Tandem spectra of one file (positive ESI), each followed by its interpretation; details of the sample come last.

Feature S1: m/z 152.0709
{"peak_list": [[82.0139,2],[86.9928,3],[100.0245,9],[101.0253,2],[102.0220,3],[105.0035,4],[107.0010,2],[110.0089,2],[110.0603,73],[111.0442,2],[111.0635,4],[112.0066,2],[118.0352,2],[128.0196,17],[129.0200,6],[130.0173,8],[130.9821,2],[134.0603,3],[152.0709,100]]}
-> The ion is C8H10NO2+. Likely class: Phenols. Possibly formed in the source. Estimated probability 1.00. RT = 28 s.
Peak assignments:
  110.0603: C6H8NO+ (C2H2O lost)
  134.0603: C8H8NO+ (H2O lost)
  152.0709: C8H10NO2+ precursor

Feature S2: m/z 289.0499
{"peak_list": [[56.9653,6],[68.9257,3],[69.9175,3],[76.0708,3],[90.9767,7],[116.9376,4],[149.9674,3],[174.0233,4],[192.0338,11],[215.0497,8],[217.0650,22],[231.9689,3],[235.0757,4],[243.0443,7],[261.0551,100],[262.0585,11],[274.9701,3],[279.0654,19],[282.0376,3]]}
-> No annotation. RT = 61 s

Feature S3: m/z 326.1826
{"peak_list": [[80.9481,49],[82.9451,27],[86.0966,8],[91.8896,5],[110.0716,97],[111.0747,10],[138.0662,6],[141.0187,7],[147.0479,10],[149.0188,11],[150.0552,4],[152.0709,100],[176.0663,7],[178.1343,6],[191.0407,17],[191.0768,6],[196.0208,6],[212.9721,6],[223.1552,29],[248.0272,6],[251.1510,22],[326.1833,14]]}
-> Ion C14H24N5O4+, likely [M+H]+ of C14H23N5O4; structure open. Likely class: Polypeptides. Estimated probability 0.99. RT = 22 s.
Peak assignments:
  86.0966: C5H12N+
  110.0716: C5H8N3+
  138.0662: C6H8N3O+
  141.0187: C6H5O4+
  150.0552: C8H8NO2+
  152.0709: C8H10NO2+
  176.0663: C5H10N3O4+
  178.1343: C10H16N3+
  223.1552: C11H19N4O+
  251.1510: C12H19N4O2+ (C2H5NO2 lost)
  326.1833: C14H24N5O4+ precursor
Chance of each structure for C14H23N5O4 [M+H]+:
  CC(C)CC(NC(=O)C(N)Cc1cnc[nH]1)C(=O)NCC(=O)O, p=0.06
  CCC(C)C(NC(=O)C(N)Cc1cnc[nH]1)C(=O)NCC(=O)O, p=0.05
  none of these, p=0.89

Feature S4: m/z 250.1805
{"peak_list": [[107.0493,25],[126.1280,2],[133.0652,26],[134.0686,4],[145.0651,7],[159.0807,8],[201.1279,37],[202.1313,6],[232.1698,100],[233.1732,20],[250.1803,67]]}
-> Neutral formula C15H23NO2 ([M+H]+); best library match N,O-Didesvenlafaxine, SMILES CNCC(c1ccc(O)cc1)C1(O)CCCCC1. Belongs to Organooxygen compounds. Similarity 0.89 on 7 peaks. RT = 146 s.
Peak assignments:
  107.0493: C7H7O+
  133.0652: C9H9O+
  201.1279: C14H17O+ (CH7NO lost)
  232.1698: C15H22NO+ (H2O lost)
  250.1803: C15H24NO2+ precursor

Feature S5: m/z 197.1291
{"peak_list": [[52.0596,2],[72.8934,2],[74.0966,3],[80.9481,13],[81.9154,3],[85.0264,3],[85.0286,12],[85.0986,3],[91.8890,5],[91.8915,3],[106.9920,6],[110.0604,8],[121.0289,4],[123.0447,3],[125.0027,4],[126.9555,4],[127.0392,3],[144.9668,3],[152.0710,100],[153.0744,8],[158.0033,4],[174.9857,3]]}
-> The ion is C10H17N2O2+. Estimated probability 0.97. RT = 43 s.
Peak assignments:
  85.0286: C4H5O2+
  110.0604: C6H8NO+ (C4H9NO lost)
  152.0710: C8H10NO2+ (C2H7N lost)
Chance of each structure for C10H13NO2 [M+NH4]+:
  phenacetin, CCOc1ccc(NC(C)=O)cc1, p=0.21
  none of these, p=0.79

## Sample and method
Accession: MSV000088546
